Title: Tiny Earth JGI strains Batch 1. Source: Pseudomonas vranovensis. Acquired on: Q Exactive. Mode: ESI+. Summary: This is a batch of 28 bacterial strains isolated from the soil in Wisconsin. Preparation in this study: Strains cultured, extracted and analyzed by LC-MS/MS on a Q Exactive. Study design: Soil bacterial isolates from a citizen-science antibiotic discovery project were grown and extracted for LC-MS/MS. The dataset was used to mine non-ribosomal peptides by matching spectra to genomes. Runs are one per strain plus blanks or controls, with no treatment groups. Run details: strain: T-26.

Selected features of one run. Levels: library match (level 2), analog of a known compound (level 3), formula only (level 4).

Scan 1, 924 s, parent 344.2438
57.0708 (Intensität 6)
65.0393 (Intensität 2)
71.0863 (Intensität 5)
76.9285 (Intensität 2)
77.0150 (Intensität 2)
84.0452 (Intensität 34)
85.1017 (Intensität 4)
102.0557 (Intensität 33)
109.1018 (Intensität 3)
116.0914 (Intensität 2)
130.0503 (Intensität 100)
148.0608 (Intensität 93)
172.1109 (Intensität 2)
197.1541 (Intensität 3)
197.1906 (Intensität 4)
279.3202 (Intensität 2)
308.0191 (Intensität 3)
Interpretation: C18H34NO5+; most likely C18H33NO5 as [M+H]+. No structure assigned. Likely class: Carboxylic acids and derivatives.
Assigned peaks: 197.1906 C13H25O+ | 148.0608 C5H10NO4+ | 130.0503 C5H8NO3+ | 102.0557 C4H8NO2+ | 84.0452 C4H6NO+ | 71.0863 C5H11+ | 57.0708 C4H9+

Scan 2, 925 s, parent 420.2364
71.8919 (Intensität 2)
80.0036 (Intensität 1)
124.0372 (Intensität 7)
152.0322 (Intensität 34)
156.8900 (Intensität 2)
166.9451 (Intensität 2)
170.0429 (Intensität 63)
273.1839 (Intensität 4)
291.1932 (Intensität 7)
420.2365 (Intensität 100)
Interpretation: C21H35NNaO6+; most likely C21H35NO6 as [M+Na]+. No structure assigned. Likely class: Carboxylic acids and derivatives.
Assigned peaks: 420.2365 C21H35NNaO6+ precursor | 291.1932 C16H28NaO3+ | 273.1839 C16H26NaO2+ | 170.0429 C5H9NNaO4+ | 152.0322 C5H7NNaO3+ | 124.0372 C4H7NNaO2+

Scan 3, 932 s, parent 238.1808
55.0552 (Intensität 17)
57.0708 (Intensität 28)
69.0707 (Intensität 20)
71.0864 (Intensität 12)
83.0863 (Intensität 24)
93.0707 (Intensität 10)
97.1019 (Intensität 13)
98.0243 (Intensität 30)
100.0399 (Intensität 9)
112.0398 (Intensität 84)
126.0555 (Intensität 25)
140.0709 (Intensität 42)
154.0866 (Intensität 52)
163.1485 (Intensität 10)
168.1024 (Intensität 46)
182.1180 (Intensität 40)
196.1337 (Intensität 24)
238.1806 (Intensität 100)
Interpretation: Composition C14H24NO2+; not identified further.
Assigned peaks: 238.1806 C14H24NO2+ precursor | 196.1337 C11H18NO2+ loss of C3H6 | 182.1180 C10H16NO2+ loss of C4H8 | 168.1024 C9H14NO2+ loss of C5H10 | 163.1485 C12H19+ loss of C2H5NO2 | 154.0866 C8H12NO2+ loss of C6H12 | 140.0709 C7H10NO2+ loss of C7H14 | 126.0555 C6H8NO2+ | 112.0398 C5H6NO2+ | 100.0399 C4H6NO2+ | 98.0243 C4H4NO2+ | 97.1019 C7H13+ | 93.0707 C7H9+ | 83.0863 C6H11+ | 71.0864 C5H11+ | 69.0707 C5H9+ | 57.0708 C4H9+ | 55.0552 C4H7+

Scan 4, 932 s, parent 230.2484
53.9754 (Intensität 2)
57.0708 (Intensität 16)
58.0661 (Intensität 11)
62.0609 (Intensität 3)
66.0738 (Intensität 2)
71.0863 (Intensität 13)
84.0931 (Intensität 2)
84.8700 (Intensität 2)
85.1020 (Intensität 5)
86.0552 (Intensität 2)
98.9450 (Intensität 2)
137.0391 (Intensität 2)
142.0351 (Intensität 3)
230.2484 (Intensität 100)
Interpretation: C14H32NO+; most likely C14H31NO as [M+H]+. No structure assigned.
Assigned peaks: 230.2484 C14H32NO+ precursor | 85.1020 C6H13+ | 71.0863 C5H11+ | 62.0609 C2H8NO+ | 58.0661 C3H8N+ | 57.0708 C4H9+

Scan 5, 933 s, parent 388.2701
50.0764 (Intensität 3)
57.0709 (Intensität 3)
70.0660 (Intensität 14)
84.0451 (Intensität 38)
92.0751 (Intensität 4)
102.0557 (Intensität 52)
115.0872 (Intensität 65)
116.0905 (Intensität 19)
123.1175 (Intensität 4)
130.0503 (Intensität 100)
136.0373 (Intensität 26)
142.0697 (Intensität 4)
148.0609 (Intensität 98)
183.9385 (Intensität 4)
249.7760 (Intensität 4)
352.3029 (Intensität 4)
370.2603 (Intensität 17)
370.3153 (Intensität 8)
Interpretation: C20H38NO6+; most likely C20H37NO6 as [M+H]+. No structure assigned. Likely class: Carboxylic acids and derivatives.
Assigned peaks: 370.2603 C20H36NO5+ loss of H2O | 148.0609 C5H10NO4+ | 130.0503 C5H8NO3+ | 102.0557 C4H8NO2+ | 84.0451 C4H6NO+ | 70.0660 C4H8N+

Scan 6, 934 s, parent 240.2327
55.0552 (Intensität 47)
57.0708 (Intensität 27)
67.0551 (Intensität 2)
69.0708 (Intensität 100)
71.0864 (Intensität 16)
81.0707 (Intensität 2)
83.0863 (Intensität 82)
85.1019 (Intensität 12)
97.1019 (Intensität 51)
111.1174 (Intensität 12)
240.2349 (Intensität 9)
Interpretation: Composition C15H30NO+; not identified further.
Assigned peaks: 240.2349 C15H30NO+ precursor | 111.1174 C8H15+ | 97.1019 C7H13+ | 85.1019 C6H13+ | 83.0863 C6H11+ | 71.0864 C5H11+ | 69.0708 C5H9+ | 57.0708 C4H9+ | 55.0552 C4H7+

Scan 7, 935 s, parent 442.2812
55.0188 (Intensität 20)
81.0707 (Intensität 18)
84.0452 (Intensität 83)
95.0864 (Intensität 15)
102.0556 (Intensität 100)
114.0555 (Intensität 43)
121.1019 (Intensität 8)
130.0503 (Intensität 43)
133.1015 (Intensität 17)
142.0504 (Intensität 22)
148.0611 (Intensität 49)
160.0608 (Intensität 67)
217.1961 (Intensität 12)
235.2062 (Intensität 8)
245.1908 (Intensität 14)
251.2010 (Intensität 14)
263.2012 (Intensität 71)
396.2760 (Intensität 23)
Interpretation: C23H40NO7+; most likely C23H39NO7 as [M+H]+. No structure assigned. Likely class: Carboxylic acids and derivatives.
Assigned peaks: 396.2760 C22H38NO5+ loss of CH2O2 | 263.2012 C17H27O2+ | 251.2010 C16H27O2+ | 245.1908 C17H25O+ | 235.2062 C16H27O+ | 217.1961 C16H25+ | 160.0608 C6H10NO4+ | 148.0611 C5H10NO4+ | 142.0504 C6H8NO3+ | 133.1015 C10H13+ | 130.0503 C5H8NO3+ | 121.1019 C9H13+ | 114.0555 C5H8NO2+ | 102.0556 C4H8NO2+ | 95.0864 C7H11+ | 84.0452 C4H6NO+ | 81.0707 C6H9+ | 55.0188 C3H3O+

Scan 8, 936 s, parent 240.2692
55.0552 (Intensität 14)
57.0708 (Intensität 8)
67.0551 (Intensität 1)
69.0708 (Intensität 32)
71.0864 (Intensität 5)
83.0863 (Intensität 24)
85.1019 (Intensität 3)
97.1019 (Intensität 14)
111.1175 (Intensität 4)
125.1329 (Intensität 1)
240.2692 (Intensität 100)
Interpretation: Composition C16H34N+; not identified further.
Assigned peaks: 240.2692 C16H34N+ precursor | 111.1175 C8H15+ | 97.1019 C7H13+ | 85.1019 C6H13+ | 83.0863 C6H11+ | 71.0864 C5H11+ | 69.0708 C5H9+ | 57.0708 C4H9+ | 55.0552 C4H7+

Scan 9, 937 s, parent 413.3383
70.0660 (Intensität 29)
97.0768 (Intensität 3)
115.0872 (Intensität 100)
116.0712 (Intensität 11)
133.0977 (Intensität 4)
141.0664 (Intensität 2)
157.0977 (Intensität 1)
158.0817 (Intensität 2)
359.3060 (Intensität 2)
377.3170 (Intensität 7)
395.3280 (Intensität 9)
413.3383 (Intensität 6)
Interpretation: C23H45N2O4+; most likely C23H44N2O4 as [M+H]+. No structure assigned. Likely class: Carboxylic acids and derivatives.
Assigned peaks: 413.3383 C23H45N2O4+ precursor | 395.3280 C23H43N2O3+ loss of H2O | 377.3170 C23H41N2O2+ loss of 2 H2O | 116.0712 C5H10NO2+ | 115.0872 C5H11N2O+ | 70.0660 C4H8N+

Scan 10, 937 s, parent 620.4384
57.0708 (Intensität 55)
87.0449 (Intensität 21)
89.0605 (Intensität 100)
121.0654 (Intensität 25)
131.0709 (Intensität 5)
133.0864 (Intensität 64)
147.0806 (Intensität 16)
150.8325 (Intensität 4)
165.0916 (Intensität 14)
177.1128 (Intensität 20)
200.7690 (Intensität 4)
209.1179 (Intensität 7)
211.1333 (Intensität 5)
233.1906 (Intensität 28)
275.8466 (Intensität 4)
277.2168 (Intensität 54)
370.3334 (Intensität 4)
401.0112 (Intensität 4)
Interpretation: C32H62NO10+; most likely C32H58O10 as [M+NH4]+. No structure assigned.
Ranked candidates for C32H58O10 [M+NH4]+: Igepal CA, CC(C)(C)CC(C)(C)c1ccc(OCCOCCOCCOCCOCCOCCOCCOCCOCCO)cc1 0.48 | CCCCCCCCc1ccc(OCCOCCOCCOCCOCCOCCOCCOCCOCCO)cc1 0.10 | none of these 0.42
Assigned peaks: 277.2168 C18H29O2+ | 233.1906 C16H25O+ | 211.1333 C12H19O3+ | 209.1179 C12H17O3+ | 177.1128 C8H17O4+ | 165.0916 C10H13O2+ | 147.0806 C10H11O+ | 133.0864 C6H13O3+ | 131.0709 C6H11O3+ | 121.0654 C8H9O+ | 89.0605 C4H9O2+ | 87.0449 C4H7O2+ | 57.0708 C4H9+

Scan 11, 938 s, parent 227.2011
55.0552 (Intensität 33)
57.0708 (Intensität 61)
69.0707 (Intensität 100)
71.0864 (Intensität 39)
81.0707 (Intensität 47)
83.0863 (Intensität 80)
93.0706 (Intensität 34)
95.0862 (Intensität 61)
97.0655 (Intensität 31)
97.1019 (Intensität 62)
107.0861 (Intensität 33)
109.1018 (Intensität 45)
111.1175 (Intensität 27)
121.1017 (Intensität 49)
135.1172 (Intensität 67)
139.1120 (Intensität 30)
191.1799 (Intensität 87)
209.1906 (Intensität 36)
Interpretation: Composition C14H27O2+; not identified further.
Assigned peaks: 209.1906 C14H25O+ loss of H2O | 191.1799 C14H23+ loss of 2 H2O | 139.1120 C9H15O+ loss of C5H12O | 121.1017 C9H13+ | 111.1175 C8H15+ | 109.1018 C8H13+ | 107.0861 C8H11+ | 97.1019 C7H13+ | 97.0655 C6H9O+ | 95.0862 C7H11+ | 93.0706 C7H9+ | 83.0863 C6H11+ | 81.0707 C6H9+ | 71.0864 C5H11+ | 69.0707 C5H9+ | 57.0708 C4H9+ | 55.0552 C4H7+

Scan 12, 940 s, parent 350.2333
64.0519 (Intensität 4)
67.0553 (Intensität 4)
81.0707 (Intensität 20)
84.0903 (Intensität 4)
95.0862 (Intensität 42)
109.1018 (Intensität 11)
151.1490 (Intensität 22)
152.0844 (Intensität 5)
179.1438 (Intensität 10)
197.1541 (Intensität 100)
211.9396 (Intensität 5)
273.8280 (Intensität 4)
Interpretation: C20H32NO4+; most likely C20H28O4 as [M+NH4]+. No structure assigned.
Assigned peaks: 197.1541 C12H21O2+ | 179.1438 C12H19O+ | 151.1490 C11H19+ | 109.1018 C8H13+ | 95.0862 C7H11+ | 81.0707 C6H9+

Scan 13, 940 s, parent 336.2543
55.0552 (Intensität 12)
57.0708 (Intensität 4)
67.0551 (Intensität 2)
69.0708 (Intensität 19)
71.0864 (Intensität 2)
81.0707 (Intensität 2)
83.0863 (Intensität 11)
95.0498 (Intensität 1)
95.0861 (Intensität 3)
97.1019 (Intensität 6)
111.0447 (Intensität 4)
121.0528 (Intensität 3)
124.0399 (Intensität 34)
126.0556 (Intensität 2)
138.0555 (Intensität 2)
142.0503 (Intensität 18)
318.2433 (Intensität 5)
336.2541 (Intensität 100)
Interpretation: Composition C20H34NO3+; not identified further.
Assigned peaks: 336.2541 C20H34NO3+ precursor | 318.2433 C20H32NO2+ loss of H2O | 142.0503 C6H8NO3+ | 138.0555 C7H8NO2+ | 126.0556 C6H8NO2+ | 124.0399 C6H6NO2+ | 111.0447 C6H7O2+ | 97.1019 C7H13+ | 95.0861 C7H11+ | 83.0863 C6H11+ | 81.0707 C6H9+ | 71.0864 C5H11+ | 69.0708 C5H9+ | 67.0551 C5H7+ | 57.0708 C4H9+ | 55.0552 C4H7+

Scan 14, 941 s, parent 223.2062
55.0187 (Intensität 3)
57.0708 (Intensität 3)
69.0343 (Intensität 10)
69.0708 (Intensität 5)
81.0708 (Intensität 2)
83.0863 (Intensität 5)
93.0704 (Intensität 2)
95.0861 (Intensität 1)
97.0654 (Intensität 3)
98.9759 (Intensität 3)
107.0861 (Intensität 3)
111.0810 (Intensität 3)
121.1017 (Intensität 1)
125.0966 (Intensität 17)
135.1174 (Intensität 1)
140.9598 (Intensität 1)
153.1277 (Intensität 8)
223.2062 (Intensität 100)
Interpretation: C15H27O+; most likely C15H26O as [M+H]+. No structure assigned.
Ranked candidates for C15H26O [M+H]+: 3-heptyl-5,5-dimethylcyclohex-2-en-1-one, CCCCCCCC1=CC(=O)CC(C)(C)C1 0.43 | none of these 0.57
Assigned peaks: 223.2062 C15H27O+ precursor | 153.1277 C10H17O+ loss of C5H10 | 135.1174 C10H15+ loss of C5H12O | 125.0966 C8H13O+ loss of C7H14 | 121.1017 C9H13+ | 111.0810 C7H11O+ | 107.0861 C8H11+ | 97.0654 C6H9O+ | 95.0861 C7H11+ | 93.0704 C7H9+ | 83.0863 C6H11+ | 81.0708 C6H9+ | 69.0708 C5H9+ | 69.0343 C4H5O+ | 57.0708 C4H9+ | 55.0187 C3H3O+

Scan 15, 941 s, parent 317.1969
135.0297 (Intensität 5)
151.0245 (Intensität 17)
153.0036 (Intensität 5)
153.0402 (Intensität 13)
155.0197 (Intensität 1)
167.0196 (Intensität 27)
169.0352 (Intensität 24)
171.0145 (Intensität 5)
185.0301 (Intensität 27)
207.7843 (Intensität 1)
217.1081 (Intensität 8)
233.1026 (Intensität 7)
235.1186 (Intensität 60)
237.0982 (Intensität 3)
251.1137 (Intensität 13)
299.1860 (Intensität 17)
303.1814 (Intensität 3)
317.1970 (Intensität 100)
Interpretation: No annotation.

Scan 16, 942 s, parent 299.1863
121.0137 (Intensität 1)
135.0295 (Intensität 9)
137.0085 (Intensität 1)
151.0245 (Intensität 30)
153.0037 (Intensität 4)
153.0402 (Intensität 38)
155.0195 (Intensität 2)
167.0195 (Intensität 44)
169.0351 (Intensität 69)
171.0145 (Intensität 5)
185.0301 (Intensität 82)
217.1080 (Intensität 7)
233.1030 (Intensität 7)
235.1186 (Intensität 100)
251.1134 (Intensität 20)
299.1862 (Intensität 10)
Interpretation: Unassigned.

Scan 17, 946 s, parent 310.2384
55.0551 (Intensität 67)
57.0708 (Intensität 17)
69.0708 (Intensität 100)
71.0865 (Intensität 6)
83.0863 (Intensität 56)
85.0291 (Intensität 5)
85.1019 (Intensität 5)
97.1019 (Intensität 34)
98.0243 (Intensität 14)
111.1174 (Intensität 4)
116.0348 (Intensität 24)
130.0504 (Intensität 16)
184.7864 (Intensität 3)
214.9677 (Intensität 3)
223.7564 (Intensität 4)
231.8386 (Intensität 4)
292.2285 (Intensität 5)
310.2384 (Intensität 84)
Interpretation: Composition C18H32NO3+; not identified further.
Assigned peaks: 310.2384 C18H32NO3+ precursor | 292.2285 C18H30NO2+ loss of H2O | 130.0504 C5H8NO3+ | 116.0348 C4H6NO3+ | 111.1174 C8H15+ | 98.0243 C4H4NO2+ | 97.1019 C7H13+ | 85.1019 C6H13+ | 85.0291 C4H5O2+ | 83.0863 C6H11+ | 71.0865 C5H11+ | 69.0708 C5H9+ | 57.0708 C4H9+ | 55.0551 C4H7+

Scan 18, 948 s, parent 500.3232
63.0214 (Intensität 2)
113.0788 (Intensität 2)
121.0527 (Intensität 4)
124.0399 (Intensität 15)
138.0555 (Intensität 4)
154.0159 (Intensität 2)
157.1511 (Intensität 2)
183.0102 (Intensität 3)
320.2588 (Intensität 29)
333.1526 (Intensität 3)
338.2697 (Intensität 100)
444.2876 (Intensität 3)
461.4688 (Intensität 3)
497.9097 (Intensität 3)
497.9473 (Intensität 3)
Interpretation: C26H46NO8+; most likely C26H45NO8 as [M+H]+. No structure assigned. Likely class: Fatty Acyls.
Assigned peaks: 338.2697 C20H36NO3+ | 320.2588 C20H34NO2+ | 124.0399 C6H6NO2+

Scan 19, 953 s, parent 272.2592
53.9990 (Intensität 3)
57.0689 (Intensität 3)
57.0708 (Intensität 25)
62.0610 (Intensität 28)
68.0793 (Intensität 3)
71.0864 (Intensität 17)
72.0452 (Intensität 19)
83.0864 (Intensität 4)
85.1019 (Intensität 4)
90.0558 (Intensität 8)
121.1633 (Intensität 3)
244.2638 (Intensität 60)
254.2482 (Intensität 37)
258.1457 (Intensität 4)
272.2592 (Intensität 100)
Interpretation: Lipid: NAE 14:0 (C16H33NO2, [M+H]+).
Assigned peaks: 272.2592 C16H34NO2+ precursor | 254.2482 C16H32NO+ loss of H2O | 244.2638 C15H34NO+ loss of CO | 90.0558 C3H8NO2+ | 85.1019 C6H13+ | 83.0864 C6H11+ | 72.0452 C3H6NO+ | 71.0864 C5H11+ | 62.0610 C2H8NO+ | 57.0708 C4H9+

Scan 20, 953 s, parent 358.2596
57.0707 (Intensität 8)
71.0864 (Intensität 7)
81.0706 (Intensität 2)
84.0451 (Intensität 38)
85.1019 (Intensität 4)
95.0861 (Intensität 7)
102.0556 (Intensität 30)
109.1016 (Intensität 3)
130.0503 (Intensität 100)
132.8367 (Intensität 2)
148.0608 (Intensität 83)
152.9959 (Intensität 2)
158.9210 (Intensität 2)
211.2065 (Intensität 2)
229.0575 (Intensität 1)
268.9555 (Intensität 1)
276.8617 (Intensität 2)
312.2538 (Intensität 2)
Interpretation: C19H35NO5, [M+H]+, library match (level 2). SMILES CCCCCCCCCCCCCC(=O)NC(CCC(=O)O)C(=O)O The spectrum does not place double bonds or branches.
Assigned peaks: 211.2065 C14H27O+ | 148.0608 C5H10NO4+ | 130.0503 C5H8NO3+ | 109.1016 C8H13+ | 102.0556 C4H8NO2+ | 95.0861 C7H11+ | 85.1019 C6H13+ | 84.0451 C4H6NO+ | 81.0706 C6H9+

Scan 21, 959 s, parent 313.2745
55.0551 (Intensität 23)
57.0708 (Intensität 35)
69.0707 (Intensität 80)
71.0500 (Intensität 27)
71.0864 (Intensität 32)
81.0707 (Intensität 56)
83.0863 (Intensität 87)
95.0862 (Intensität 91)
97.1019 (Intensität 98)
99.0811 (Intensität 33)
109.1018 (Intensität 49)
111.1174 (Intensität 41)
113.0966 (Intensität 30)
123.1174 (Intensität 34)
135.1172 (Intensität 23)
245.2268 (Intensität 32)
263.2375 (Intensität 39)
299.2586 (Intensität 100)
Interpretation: Composition C19H37O3+; not identified further. Likely class: Fatty Acyls.
Assigned peaks: 299.2586 C18H35O3+ loss of CH2 | 263.2375 C18H31O+ loss of CH6O2 | 245.2268 C18H29+ loss of CH8O3 | 135.1172 C10H15+ | 123.1174 C9H15+ | 113.0966 C7H13O+ | 111.1174 C8H15+ | 109.1018 C8H13+ | 99.0811 C6H11O+ | 97.1019 C7H13+ | 95.0862 C7H11+ | 83.0863 C6H11+ | 81.0707 C6H9+ | 71.0864 C5H11+ | 71.0500 C4H7O+ | 69.0707 C5H9+ | 57.0708 C4H9+ | 55.0551 C4H7+

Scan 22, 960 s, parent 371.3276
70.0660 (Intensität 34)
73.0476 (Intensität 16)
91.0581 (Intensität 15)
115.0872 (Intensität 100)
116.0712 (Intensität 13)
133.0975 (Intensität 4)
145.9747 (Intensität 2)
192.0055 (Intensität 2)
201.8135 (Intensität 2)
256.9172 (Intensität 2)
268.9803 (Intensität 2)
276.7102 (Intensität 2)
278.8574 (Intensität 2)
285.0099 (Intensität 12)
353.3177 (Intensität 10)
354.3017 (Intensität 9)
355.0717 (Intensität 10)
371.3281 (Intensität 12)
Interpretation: Composition C21H43N2O3+; not identified further. Likely class: Carboxylic acids and derivatives.
Assigned peaks: 371.3281 C21H43N2O3+ precursor | 354.3017 C21H40NO3+ loss of NH3 | 353.3177 C21H41N2O2+ loss of H2O | 133.0975 C5H13N2O2+ | 116.0712 C5H10NO2+ | 115.0872 C5H11N2O+ | 70.0660 C4H8N+

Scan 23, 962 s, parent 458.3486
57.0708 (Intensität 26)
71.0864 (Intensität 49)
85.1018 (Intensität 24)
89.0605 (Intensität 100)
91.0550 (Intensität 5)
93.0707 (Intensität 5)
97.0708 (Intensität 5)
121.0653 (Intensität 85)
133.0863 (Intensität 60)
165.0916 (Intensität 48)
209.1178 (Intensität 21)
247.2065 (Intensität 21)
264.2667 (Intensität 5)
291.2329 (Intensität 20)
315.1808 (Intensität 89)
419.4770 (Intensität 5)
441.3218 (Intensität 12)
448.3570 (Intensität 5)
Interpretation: Composition C25H48NO6+; not identified further. Likely class: Benzene and substituted derivatives.
Assigned peaks: 441.3218 C25H45O6+ loss of NH3 | 315.1808 C16H27O6+ | 247.2065 C17H27O+ | 209.1178 C12H17O3+ | 165.0916 C10H13O2+ | 121.0653 C8H9O+ | 93.0707 C7H9+ | 91.0550 C7H7+ | 85.1018 C6H13+ | 71.0864 C5H11+ | 57.0708 C4H9+

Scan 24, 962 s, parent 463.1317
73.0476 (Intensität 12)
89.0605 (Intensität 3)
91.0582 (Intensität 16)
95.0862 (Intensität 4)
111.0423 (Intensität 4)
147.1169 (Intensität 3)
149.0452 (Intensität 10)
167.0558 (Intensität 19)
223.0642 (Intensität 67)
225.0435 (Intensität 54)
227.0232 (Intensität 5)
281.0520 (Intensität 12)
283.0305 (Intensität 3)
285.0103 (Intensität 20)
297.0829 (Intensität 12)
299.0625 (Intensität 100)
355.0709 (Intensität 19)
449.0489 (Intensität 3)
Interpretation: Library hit: CC1CN(c2ccc(OC(F)(F)F)cc2)CC(C)N1S(=O)(=O)c1cccc2c1CC(C(=O)O)C2; C23H25F3N2O5S; [M+H-2H2O]+.
Assigned peaks: 355.0709 C19H10F3N2O2+ | 299.0625 C16H13NO3S+• | 297.0829 C20H10FN2+ | 91.0582 C4H11S+

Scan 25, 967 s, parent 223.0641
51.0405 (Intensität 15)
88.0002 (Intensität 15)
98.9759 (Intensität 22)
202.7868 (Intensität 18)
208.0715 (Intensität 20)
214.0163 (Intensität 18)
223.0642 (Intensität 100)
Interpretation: Unknown.

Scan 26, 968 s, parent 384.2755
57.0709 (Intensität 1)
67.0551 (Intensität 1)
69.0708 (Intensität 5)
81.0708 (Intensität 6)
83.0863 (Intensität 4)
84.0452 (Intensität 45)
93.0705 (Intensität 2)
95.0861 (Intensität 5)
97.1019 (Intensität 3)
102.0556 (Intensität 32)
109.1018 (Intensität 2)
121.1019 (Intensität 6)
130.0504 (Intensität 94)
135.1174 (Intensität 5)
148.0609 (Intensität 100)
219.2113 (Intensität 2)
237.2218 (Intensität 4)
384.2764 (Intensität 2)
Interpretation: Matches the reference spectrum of FA 16:1 amide of glutamic acid: C21H37NO5, ion [M+H]+. The chain is known only by its carbons and double bonds. (N-acyl amide).
Assigned peaks: 384.2764 C21H38NO5+ precursor | 237.2218 C16H29O+ | 219.2113 C16H27+ | 148.0609 C5H10NO4+ | 135.1174 C10H15+ | 130.0504 C5H8NO3+ | 121.1019 C9H13+ | 109.1018 C8H13+ | 102.0556 C4H8NO2+ | 97.1019 C7H13+ | 95.0861 C7H11+ | 93.0705 C7H9+ | 84.0452 C4H6NO+ | 83.0863 C6H11+ | 81.0708 C6H9+

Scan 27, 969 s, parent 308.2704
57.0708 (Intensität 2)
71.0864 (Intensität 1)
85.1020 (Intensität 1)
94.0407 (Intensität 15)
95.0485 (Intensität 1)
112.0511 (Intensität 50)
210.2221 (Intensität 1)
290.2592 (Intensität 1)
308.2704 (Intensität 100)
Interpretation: C18H34N3O+; most likely C18H33N3O as [M+H]+. No structure assigned.
Ranked candidates for C18H33N3O [M+H]+: CCCCCCCCCCCCCCn1ccnc1C=NO (in silico) 0.15 | none of these 0.85
Assigned peaks: 308.2704 C18H34N3O+ precursor | 112.0511 C4H6N3O+ | 94.0407 C4H4N3+

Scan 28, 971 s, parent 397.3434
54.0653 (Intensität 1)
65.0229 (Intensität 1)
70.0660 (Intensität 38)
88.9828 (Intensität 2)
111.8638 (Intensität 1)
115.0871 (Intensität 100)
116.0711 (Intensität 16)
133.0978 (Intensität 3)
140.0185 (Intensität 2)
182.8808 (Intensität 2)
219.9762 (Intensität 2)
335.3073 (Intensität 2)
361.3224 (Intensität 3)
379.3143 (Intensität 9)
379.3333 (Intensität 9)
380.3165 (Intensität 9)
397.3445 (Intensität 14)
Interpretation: C23H45N2O3+; most likely C23H44N2O3 as [M+H]+. No structure assigned. Likely class: Carboxylic acids and derivatives.
Assigned peaks: 397.3445 C23H45N2O3+ precursor | 380.3165 C23H42NO3+ loss of NH3 | 379.3333 C23H43N2O2+ loss of H2O | 116.0711 C5H10NO2+ | 115.0871 C5H11N2O+ | 70.0660 C4H8N+

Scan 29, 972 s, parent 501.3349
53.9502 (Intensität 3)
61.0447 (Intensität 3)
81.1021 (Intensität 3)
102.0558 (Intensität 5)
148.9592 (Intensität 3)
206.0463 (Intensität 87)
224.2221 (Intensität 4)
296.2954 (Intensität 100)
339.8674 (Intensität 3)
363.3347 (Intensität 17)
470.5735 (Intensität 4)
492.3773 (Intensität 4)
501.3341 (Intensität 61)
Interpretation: Not annotated.
